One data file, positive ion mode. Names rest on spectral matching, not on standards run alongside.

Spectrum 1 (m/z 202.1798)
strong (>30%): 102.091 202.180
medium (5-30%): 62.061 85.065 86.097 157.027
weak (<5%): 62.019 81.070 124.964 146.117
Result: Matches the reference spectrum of 4-Hydroxy-1-(2-hydroxyethyl)-2,2,6,6-tetramethylpiperidine. Formula C11H23NO2, ion [M+H]+, structure CC1(C)CC(O)CC(C)(C)N1CCO. Retention time: 19 s.
Fragment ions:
- 202.180: C11H24NO2+ (precursor)
- 146.117: C7H16NO2+ loss of C4H8
- 102.091: C5H12NO+
- 85.065: C5H9O+
- 81.070: C6H9+
- 62.061: C2H8NO+

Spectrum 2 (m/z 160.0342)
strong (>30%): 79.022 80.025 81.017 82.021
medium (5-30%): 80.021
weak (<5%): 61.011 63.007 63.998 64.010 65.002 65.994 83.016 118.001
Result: Unknown. Retention time: 22 s.

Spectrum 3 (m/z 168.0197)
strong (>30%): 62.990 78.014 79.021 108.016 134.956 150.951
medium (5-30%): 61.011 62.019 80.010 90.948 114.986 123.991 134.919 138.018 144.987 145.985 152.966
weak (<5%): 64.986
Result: Unassigned. Retention time: 35 s.

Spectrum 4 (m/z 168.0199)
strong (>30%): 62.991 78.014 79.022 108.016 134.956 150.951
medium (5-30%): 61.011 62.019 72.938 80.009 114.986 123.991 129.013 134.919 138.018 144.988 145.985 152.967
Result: Unknown. Retention time: 46 s.

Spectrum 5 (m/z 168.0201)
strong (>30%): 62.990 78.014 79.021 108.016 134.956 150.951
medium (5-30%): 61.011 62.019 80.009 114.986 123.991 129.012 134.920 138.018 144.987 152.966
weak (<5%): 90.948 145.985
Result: Not annotated. Retention time: 48 s.

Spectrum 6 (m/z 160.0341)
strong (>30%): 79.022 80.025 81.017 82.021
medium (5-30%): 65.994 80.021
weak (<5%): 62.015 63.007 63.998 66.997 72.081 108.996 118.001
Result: No confident match or formula. Retention time: 54 s.

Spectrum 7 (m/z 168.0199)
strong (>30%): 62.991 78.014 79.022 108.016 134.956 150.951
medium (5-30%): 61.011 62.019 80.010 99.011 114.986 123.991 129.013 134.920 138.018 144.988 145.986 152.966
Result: No confident match or formula. Retention time: 58 s.

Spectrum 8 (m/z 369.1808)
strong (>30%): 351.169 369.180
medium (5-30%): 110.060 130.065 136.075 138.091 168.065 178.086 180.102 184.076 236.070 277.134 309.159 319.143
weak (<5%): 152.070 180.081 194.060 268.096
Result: Ion C21H25N2O4+, likely [M+H]+ of C21H24N2O4; structure open. Likely class: Vobasan alkaloids. (p = 0.96). Retention time: 73 s.
Fragment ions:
- 369.180: C21H25N2O4+ (precursor)
- 351.169: C21H23N2O3+ loss of H2O
- 319.143: C20H19N2O2+ loss of CH6O2
- 309.159: C19H21N2O2+ loss of C2H4O2
- 277.134: C18H17N2O+ loss of C3H8O3
- 268.096: C16H14NO3+
- 236.070: C15H10NO2+
- 194.060: C13H8NO+
- 184.076: C12H10NO+
- 180.102: C10H14NO2+
- 180.081: C13H10N+
- 178.086: C10H12NO2+
- 168.065: C8H10NO3+
- 152.070: C8H10NO2+
- 138.091: C8H12NO+
- 136.075: C8H10NO+
- 130.065: C9H8N+
- 110.060: C6H8NO+

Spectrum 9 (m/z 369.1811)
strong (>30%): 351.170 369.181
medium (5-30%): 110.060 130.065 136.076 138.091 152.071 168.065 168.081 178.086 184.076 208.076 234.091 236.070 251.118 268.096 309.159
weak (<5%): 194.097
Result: Ion C21H25N2O4+, likely [M+H]+ of C21H24N2O4; structure open. (p = 0.96). Retention time: 76 s.
Fragment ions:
- 369.181: C21H25N2O4+ (precursor)
- 351.170: C21H23N2O3+ loss of H2O
- 309.159: C19H21N2O2+ loss of C2H4O2
- 268.096: C16H14NO3+
- 251.118: C16H15N2O+
- 236.070: C15H10NO2+
- 234.091: C16H12NO+
- 208.076: C14H10NO+
- 194.097: C14H12N+
- 184.076: C12H10NO+
- 178.086: C10H12NO2+
- 168.081: C12H10N+
- 168.065: C8H10NO3+
- 152.071: C8H10NO2+
- 138.091: C8H12NO+
- 136.076: C8H10NO+
- 130.065: C9H8N+
- 110.060: C6H8NO+

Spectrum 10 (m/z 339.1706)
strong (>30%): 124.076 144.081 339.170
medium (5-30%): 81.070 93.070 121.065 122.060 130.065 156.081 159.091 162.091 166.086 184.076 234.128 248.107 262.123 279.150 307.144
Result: Formula C20H22N2O3 ([M+H]+), rings plus double bonds: 11. No structure assigned. Retention time: 78 s.
Fragment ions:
- 339.170: C20H23N2O3+ (precursor)
- 307.144: C19H19N2O2+ loss of CH4O
- 279.150: C18H19N2O+ loss of C2H4O2
- 262.123: C18H16NO+ loss of C2H7NO2
- 248.107: C17H14NO+ loss of C3H9NO2
- 234.128: C17H16N+
- 184.076: C12H10NO+
- 166.086: C9H12NO2+
- 162.091: C10H12NO+
- 159.091: C10H11N2+
- 156.081: C11H10N+
- 144.081: C10H10N+
- 130.065: C9H8N+
- 124.076: C7H10NO+
- 122.060: C7H8NO+
- 121.065: C8H9O+
- 93.070: C7H9+
- 81.070: C6H9+

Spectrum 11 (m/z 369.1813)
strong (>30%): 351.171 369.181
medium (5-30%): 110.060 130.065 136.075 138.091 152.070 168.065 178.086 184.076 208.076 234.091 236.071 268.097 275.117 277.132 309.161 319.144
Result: Ion C21H25N2O4+, likely [M+H]+ of C21H24N2O4; structure open. Likely class: Vobasan alkaloids. (p = 0.96). Retention time: 78 s.
Fragment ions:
- 369.181: C21H25N2O4+ (precursor)
- 351.171: C21H23N2O3+ loss of H2O
- 319.144: C20H19N2O2+ loss of CH6O2
- 309.161: C19H21N2O2+ loss of C2H4O2
- 277.132: C18H17N2O+ loss of C3H8O3
- 275.117: C18H15N2O+ loss of C3H10O3
- 268.097: C16H14NO3+
- 236.071: C15H10NO2+
- 234.091: C16H12NO+
- 208.076: C14H10NO+
- 184.076: C12H10NO+
- 178.086: C10H12NO2+
- 168.065: C8H10NO3+
- 152.070: C8H10NO2+
- 138.091: C8H12NO+
- 136.075: C8H10NO+
- 130.065: C9H8N+
- 110.060: C6H8NO+

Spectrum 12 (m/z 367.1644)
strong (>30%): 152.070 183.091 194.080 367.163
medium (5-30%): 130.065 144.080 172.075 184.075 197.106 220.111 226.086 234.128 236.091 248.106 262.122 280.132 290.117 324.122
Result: Ion C21H23N2O4+, likely [M+H]+ of C21H22N2O4; structure open. (p = 0.93). Retention time: 80 s.
Fragment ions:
- 367.163: C21H23N2O4+ (precursor)
- 324.122: C19H18NO4+ loss of C2H5N
- 290.117: C19H16NO2+ loss of C2H7NO2
- 280.132: C18H18NO2+ loss of C3H5NO2
- 262.122: C18H16NO+
- 248.106: C17H14NO+
- 236.091: C12H14NO4+
- 234.128: C17H16N+
- 226.086: C14H12NO2+
- 220.111: C16H14N+
- 197.106: C13H13N2+
- 194.080: C10H12NO3+
- 184.075: C12H10NO+
- 183.091: C12H11N2+
- 172.075: C11H10NO+
- 152.070: C8H10NO2+
- 144.080: C10H10N+
- 130.065: C9H8N+
Candidates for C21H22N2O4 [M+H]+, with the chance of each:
- COC(=O)C1C2CC(=O)c3[nH]c4ccccc4c3CC1N(C)C=C2C(C)=O (0.11)
- none of these (0.89)

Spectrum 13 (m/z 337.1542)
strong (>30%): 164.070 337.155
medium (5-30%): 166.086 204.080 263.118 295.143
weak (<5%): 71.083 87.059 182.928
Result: Ion C20H21N2O3+, likely [M+H]+ of C20H20N2O3; structure open. (p = 0.93). Retention time: 82 s.
Fragment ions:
- 337.155: C20H21N2O3+ (precursor)
- 295.143: C18H19N2O2+ loss of C2H2O
- 263.118: C17H15N2O+ loss of C3H6O2
- 204.080: C15H10N+
- 166.086: C9H12NO2+
- 164.070: C9H10NO2+

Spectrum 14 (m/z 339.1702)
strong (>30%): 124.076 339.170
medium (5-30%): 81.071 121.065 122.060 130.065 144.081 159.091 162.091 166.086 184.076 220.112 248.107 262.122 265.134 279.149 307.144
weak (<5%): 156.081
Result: Formula only (level 4): C20H22N2O3, [M+H]+. Retention time: 83 s.
Fragment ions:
- 339.170: C20H23N2O3+ (precursor)
- 307.144: C19H19N2O2+ loss of CH4O
- 279.149: C18H19N2O+ loss of C2H4O2
- 265.134: C17H17N2O+ loss of C3H6O2
- 262.122: C18H16NO+ loss of C2H7NO2
- 248.107: C17H14NO+ loss of C3H9NO2
- 220.112: C16H14N+
- 184.076: C12H10NO+
- 166.086: C9H12NO2+
- 162.091: C10H12NO+
- 159.091: C10H11N2+
- 156.081: C11H10N+
- 144.081: C10H10N+
- 130.065: C9H8N+
- 124.076: C7H10NO+
- 122.060: C7H8NO+
- 121.065: C8H9O+
- 81.071: C6H9+

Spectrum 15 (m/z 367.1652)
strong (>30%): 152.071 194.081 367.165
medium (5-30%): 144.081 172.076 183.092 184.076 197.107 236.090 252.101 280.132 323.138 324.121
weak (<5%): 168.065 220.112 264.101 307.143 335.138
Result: Ion C21H23N2O4+, likely [M+H]+ of C21H22N2O4; structure open. (p = 0.96). Retention time: 85 s.
Fragment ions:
- 367.165: C21H23N2O4+ (precursor)
- 335.138: C20H19N2O3+ loss of CH4O
- 324.121: C19H18NO4+ loss of C2H5N
- 323.138: C19H19N2O3+ loss of C2H4O
- 307.143: C19H19N2O2+ loss of C2H4O2
- 280.132: C18H18NO2+ loss of C3H5NO2
- 264.101: C17H14NO2+
- 252.101: C16H14NO2+
- 220.112: C16H14N+
- 197.107: C13H13N2+
- 194.081: C10H12NO3+
- 184.076: C12H10NO+
- 183.092: C12H11N2+
- 172.076: C11H10NO+
- 168.065: C8H10NO3+
- 152.071: C8H10NO2+
- 144.081: C10H10N+
Candidates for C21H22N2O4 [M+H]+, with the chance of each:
- COC(=O)C1C2CC(=O)c3[nH]c4ccccc4c3CC1N(C)C=C2C(C)=O (0.11)
- none of these (0.89)

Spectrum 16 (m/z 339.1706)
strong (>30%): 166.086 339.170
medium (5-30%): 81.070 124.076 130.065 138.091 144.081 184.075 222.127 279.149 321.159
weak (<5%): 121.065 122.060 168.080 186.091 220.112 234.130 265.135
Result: Ion C20H23N2O3+, likely [M+H]+ of C20H22N2O3; structure open. (p = 0.83). Retention time: 85 s.
Fragment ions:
- 339.170: C20H23N2O3+ (precursor)
- 321.159: C20H21N2O2+ loss of H2O
- 279.149: C18H19N2O+ loss of C2H4O2
- 222.127: C16H16N+
- 220.112: C16H14N+
- 186.091: C12H12NO+
- 184.075: C12H10NO+
- 168.080: C12H10N+
- 166.086: C9H12NO2+
- 144.081: C10H10N+
- 138.091: C8H12NO+
- 130.065: C9H8N+
- 124.076: C7H10NO+
- 122.060: C7H8NO+
- 121.065: C8H9O+
- 81.070: C6H9+
Candidates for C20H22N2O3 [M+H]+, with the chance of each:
- Perivine, CC=C1CNC2Cc3c([nH]c4ccccc34)C(=O)CC1C2C(=O)OC (0.10)
- CC=C1CN2C3Cc4c([nH]c5ccccc45)C2(O)CC1C3C(=O)OC (0.06)
- none of these (0.84)

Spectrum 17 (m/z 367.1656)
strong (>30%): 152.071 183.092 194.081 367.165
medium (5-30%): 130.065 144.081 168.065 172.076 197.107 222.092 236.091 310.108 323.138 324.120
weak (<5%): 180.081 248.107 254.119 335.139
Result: Ion C21H23N2O4+, likely [M+H]+ of C21H22N2O4; structure open. (p = 0.95). Retention time: 87 s.
Fragment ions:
- 367.165: C21H23N2O4+ (precursor)
- 335.139: C20H19N2O3+ loss of CH4O
- 323.138: C19H19N2O3+ loss of C2H4O
- 310.108: C18H16NO4+ loss of C3H7N
- 248.107: C17H14NO+
- 236.091: C12H14NO4+
- 222.092: C15H12NO+
- 197.107: C13H13N2+
- 194.081: C10H12NO3+
- 183.092: C12H11N2+
- 180.081: C13H10N+
- 172.076: C11H10NO+
- 168.065: C8H10NO3+
- 152.071: C8H10NO2+
- 144.081: C10H10N+
- 130.065: C9H8N+
Candidates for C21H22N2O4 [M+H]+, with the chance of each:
- COC(=O)C1C2CC(=O)c3[nH]c4ccccc4c3CC1N(C)C=C2C(C)=O (0.11)
- none of these (0.89)

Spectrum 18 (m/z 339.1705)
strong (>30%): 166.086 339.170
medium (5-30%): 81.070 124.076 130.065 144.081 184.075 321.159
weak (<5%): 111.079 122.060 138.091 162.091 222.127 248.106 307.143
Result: Ion C20H23N2O3+, likely [M+H]+ of C20H22N2O3; structure open. (p = 0.85). Retention time: 88 s.
Fragment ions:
- 339.170: C20H23N2O3+ (precursor)
- 321.159: C20H21N2O2+ loss of H2O
- 307.143: C19H19N2O2+ loss of CH4O
- 248.106: C17H14NO+ loss of C3H9NO2
- 222.127: C16H16N+
- 184.075: C12H10NO+
- 166.086: C9H12NO2+
- 162.091: C10H12NO+
- 144.081: C10H10N+
- 138.091: C8H12NO+
- 130.065: C9H8N+
- 124.076: C7H10NO+
- 122.060: C7H8NO+
- 81.070: C6H9+
Candidates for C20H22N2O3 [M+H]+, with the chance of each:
- Perivine, CC=C1CNC2Cc3c([nH]c4ccccc34)C(=O)CC1C2C(=O)OC (0.10)
- CC=C1CN2C3Cc4c([nH]c5ccccc45)C2(O)CC1C3C(=O)OC (0.06)
- none of these (0.84)

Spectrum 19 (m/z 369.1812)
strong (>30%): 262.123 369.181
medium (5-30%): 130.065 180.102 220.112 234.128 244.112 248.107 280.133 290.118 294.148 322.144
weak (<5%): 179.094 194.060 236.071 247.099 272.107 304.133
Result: Level 2: C21H24N2O4 | [M+H]+ | C12CC(=O)c3[nH]c4ccccc4c3CC(C1C(=O)OC)[N+](C)([O-])CC2=CC. Retention time: 89 s.
Fragment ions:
- 369.181: C21H25N2O4+ (precursor)
- 322.144: C20H20NO3+ loss of CH5NO
- 304.133: C20H18NO2+ loss of CH7NO2
- 294.148: C19H20NO2+ loss of C2H5NO2
- 290.118: C19H16NO2+ loss of C2H9NO2
- 280.133: C18H18NO2+ loss of C3H7NO2
- 272.107: C19H14NO+ loss of C2H11NO3
- 262.123: C18H16NO+
- 248.107: C17H14NO+
- 247.099: C17H13NO+•
- 244.112: C18H14N+
- 236.071: C15H10NO2+
- 234.128: C17H16N+
- 220.112: C16H14N+
- 194.060: C13H8NO+
- 180.102: C10H14NO2+
- 179.094: C10H13NO2+•
- 130.065: C9H8N+ indolylmethyl (quinolinium)

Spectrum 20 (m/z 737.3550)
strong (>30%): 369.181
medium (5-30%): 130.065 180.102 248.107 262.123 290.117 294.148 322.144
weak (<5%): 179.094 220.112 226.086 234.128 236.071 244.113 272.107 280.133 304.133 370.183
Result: The ion is C42H49N4O8+. Likely class: Vobasan alkaloids. (p = 0.99). Retention time: 89 s.
Fragment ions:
- 369.181: C21H25N2O4+
- 322.144: C20H20NO3+
- 294.148: C19H20NO2+
- 290.117: C19H16NO2+
- 262.123: C18H16NO+
- 248.107: C17H14NO+
- 234.128: C17H16N+
- 180.102: C10H14NO2+
- 130.065: C9H8N+

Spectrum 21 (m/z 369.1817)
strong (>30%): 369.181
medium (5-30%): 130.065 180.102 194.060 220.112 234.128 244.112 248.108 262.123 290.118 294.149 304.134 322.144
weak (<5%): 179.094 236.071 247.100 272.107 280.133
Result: [M+H]+ of C21H24N2O4; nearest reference CC=C1C[N+](C)([O-])C2Cc3c([nH]c4ccccc34)C(=O)CC1C2C(=O)OC, or a close isomer. Compound class: Alkaloids and derivatives / Vobasan alkaloids. Retention time: 91 s.
Fragment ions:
- 369.181: C21H25N2O4+ (precursor)
- 322.144: C20H20NO3+ loss of CH5NO
- 304.134: C20H18NO2+ loss of CH7NO2
- 294.149: C19H20NO2+ loss of C2H5NO2
- 290.118: C19H16NO2+ loss of C2H9NO2
- 280.133: C18H18NO2+ loss of C3H7NO2
- 272.107: C19H14NO+ loss of C2H11NO3
- 262.123: C18H16NO+
- 248.108: C17H14NO+
- 247.100: C17H13NO+•
- 244.112: C18H14N+
- 236.071: C15H10NO2+
- 234.128: C17H16N+
- 220.112: C16H14N+
- 194.060: C13H8NO+
- 180.102: C10H14NO2+
- 179.094: C10H13NO2+•
- 130.065: C9H8N+

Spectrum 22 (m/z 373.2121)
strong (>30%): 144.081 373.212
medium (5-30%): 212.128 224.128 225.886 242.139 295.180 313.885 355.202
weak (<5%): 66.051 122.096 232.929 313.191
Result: Ion C21H29N2O4+, likely [M+H]+ of C21H28N2O4; structure open. (p = 0.97). Retention time: 92 s.
Fragment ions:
- 373.212: C21H29N2O4+ (precursor)
- 355.202: C21H27N2O3+ loss of H2O
- 313.191: C19H25N2O2+ loss of C2H4O2
- 295.180: C19H23N2O+ loss of C2H6O3
- 242.139: C12H20NO4+
- 224.128: C12H18NO3+
- 212.128: C11H18NO3+
- 144.081: C10H10N+
- 122.096: C8H12N+

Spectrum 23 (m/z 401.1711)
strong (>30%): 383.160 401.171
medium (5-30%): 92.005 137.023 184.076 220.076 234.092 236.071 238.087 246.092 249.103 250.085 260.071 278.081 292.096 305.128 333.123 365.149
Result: Ion C21H25N2O6+, likely [M+H]+ of C21H24N2O6; structure open. (p = 0.95). Retention time: 92 s.
Fragment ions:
- 401.171: C21H25N2O6+ (precursor)
- 383.160: C21H23N2O5+ loss of H2O
- 365.149: C21H21N2O4+ loss of 2 H2O
- 333.123: C20H17N2O3+ loss of CH8O3
- 305.128: C19H17N2O2+ loss of C2H8O4
- 292.096: C18H14NO3+
- 250.085: C16H12NO2+
- 249.103: C16H13N2O+
- 238.087: C15H12NO2+
- 236.071: C15H10NO2+
- 234.092: C16H12NO+
- 220.076: C15H10NO+
- 184.076: C12H10NO+
- 137.023: C7H5O3+

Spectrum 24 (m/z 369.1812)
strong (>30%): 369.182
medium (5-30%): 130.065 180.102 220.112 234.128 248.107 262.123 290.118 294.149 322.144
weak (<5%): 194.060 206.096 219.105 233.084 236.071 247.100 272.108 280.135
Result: Level 3: C21H24N2O4 | [M+H]+ | CC=C1C[N+](C)([O-])C2Cc3c([nH]c4ccccc34)C(=O)CC1C2C(=O)OC or isomer. (Vobasan alkaloids). Retention time: 94 s.
Fragment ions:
- 369.182: C21H25N2O4+ (precursor)
- 322.144: C20H20NO3+ loss of CH5NO
- 294.149: C19H20NO2+ loss of C2H5NO2
- 290.118: C19H16NO2+ loss of C2H9NO2
- 272.108: C19H14NO+ loss of C2H11NO3
- 262.123: C18H16NO+
- 248.107: C17H14NO+
- 247.100: C17H13NO+•
- 236.071: C15H10NO2+
- 234.128: C17H16N+
- 220.112: C16H14N+
- 194.060: C13H8NO+
- 180.102: C10H14NO2+
- 130.065: C9H8N+

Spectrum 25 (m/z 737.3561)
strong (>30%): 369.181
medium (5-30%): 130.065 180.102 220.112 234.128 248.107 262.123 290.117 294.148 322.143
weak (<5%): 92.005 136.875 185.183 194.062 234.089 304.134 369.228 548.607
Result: The ion is C42H49N4O8+. Likely class: Vobasan alkaloids. (p = 0.99). Retention time: 94 s.
Fragment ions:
- 369.181: C21H25N2O4+
- 322.143: C20H20NO3+
- 294.148: C19H20NO2+
- 290.117: C19H16NO2+
- 262.123: C18H16NO+
- 248.107: C17H14NO+
- 234.128: C17H16N+
- 220.112: C16H14N+
- 180.102: C10H14NO2+
- 130.065: C9H8N+

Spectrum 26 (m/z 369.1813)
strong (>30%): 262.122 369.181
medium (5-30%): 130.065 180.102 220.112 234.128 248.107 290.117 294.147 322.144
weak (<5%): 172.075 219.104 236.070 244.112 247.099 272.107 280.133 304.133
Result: C21H24N2O4, [M+H]+, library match (level 2). SMILES CC=C1C[N+](C)([O-])C2Cc3c([nH]c4ccccc34)C(=O)CC1C2C(=O)OC Regioisomers cannot be ruled out by MS2. Class: Alkaloids and derivatives > Vobasan alkaloids. Retention time: 96 s.
Fragment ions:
- 369.181: C21H25N2O4+ (precursor)
- 322.144: C20H20NO3+ loss of CH5NO
- 304.133: C20H18NO2+ loss of CH7NO2
- 294.147: C19H20NO2+ loss of C2H5NO2
- 290.117: C19H16NO2+ loss of C2H9NO2
- 280.133: C18H18NO2+ loss of C3H7NO2
- 272.107: C19H14NO+ loss of C2H11NO3
- 262.122: C18H16NO+
- 248.107: C17H14NO+
- 247.099: C17H13NO+•
- 244.112: C18H14N+
- 236.070: C15H10NO2+
- 234.128: C17H16N+
- 220.112: C16H14N+
- 180.102: C10H14NO2+
- 172.075: C11H10NO+
- 130.065: C9H8N+ indolylmethyl (quinolinium)

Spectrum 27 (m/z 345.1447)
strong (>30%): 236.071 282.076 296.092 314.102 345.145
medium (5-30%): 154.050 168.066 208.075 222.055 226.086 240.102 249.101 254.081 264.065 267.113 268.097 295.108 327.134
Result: Ion C18H21N2O5+, likely [M+H]+ of C18H20N2O5; structure open. (p = 0.96). Retention time: 98 s.
Fragment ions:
- 345.145: C18H21N2O5+ (precursor)
- 327.134: C18H19N2O4+ loss of H2O
- 314.102: C17H16NO5+ loss of CH5N
- 296.092: C17H14NO4+ loss of CH7NO
- 295.108: C17H15N2O3+ loss of CH6O2
- 282.076: C16H12NO4+ loss of C2H9NO
- 268.097: C16H14NO3+ loss of C2H7NO2
- 267.113: C16H15N2O2+ loss of C2H6O3
- 264.065: C16H10NO3+ loss of C2H11NO2
- 254.081: C15H12NO3+ loss of C3H9NO2
- 249.101: C16H13N2O+ loss of C2H8O4
- 240.102: C15H14NO2+
- 236.071: C15H10NO2+
- 226.086: C14H12NO2+
- 208.075: C14H10NO+
- 168.066: C8H10NO3+
- 154.050: C7H8NO3+

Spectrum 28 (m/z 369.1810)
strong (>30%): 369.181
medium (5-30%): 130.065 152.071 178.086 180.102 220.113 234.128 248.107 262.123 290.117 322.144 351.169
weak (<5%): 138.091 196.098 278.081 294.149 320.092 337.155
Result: Level 3: C21H24N2O4 | [M+H]+ | CC=C1C[N+](C)([O-])C2Cc3c([nH]c4ccccc34)C(=O)CC1C2C(=O)OC or isomer. Retention time: 99 s.
Fragment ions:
- 369.181: C21H25N2O4+ (precursor)
- 351.169: C21H23N2O3+ loss of H2O
- 322.144: C20H20NO3+ loss of CH5NO
- 294.149: C19H20NO2+ loss of C2H5NO2
- 290.117: C19H16NO2+ loss of C2H9NO2
- 262.123: C18H16NO+
- 248.107: C17H14NO+
- 234.128: C17H16N+
- 220.113: C16H14N+
- 180.102: C10H14NO2+
- 138.091: C8H12NO+
- 130.065: C9H8N+

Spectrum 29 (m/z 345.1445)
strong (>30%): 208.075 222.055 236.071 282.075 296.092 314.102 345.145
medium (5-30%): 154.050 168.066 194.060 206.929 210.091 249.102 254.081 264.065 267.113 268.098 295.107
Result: Ion C18H21N2O5+, likely [M+H]+ of C18H20N2O5; structure open. (p = 0.95). Retention time: 101 s.
Fragment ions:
- 345.145: C18H21N2O5+ (precursor)
- 314.102: C17H16NO5+ loss of CH5N
- 296.092: C17H14NO4+ loss of CH7NO
- 295.107: C17H15N2O3+ loss of CH6O2
- 282.075: C16H12NO4+ loss of C2H9NO
- 268.098: C16H14NO3+ loss of C2H7NO2
- 267.113: C16H15N2O2+ loss of C2H6O3
- 264.065: C16H10NO3+ loss of C2H11NO2
- 254.081: C15H12NO3+ loss of C3H9NO2
- 249.102: C16H13N2O+ loss of C2H8O4
- 236.071: C15H10NO2+
- 210.091: C14H12NO+
- 208.075: C14H10NO+
- 194.060: C13H8NO+
- 168.066: C8H10NO3+
- 154.050: C7H8NO3+

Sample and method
Instrument: LTQ Orbitrap
Material: pure plant-isolated natural compound
Method: positive mode, LTQ Orbitrap
Run type: standard
Data set: MSMS-Chooser-[PF017811-01]
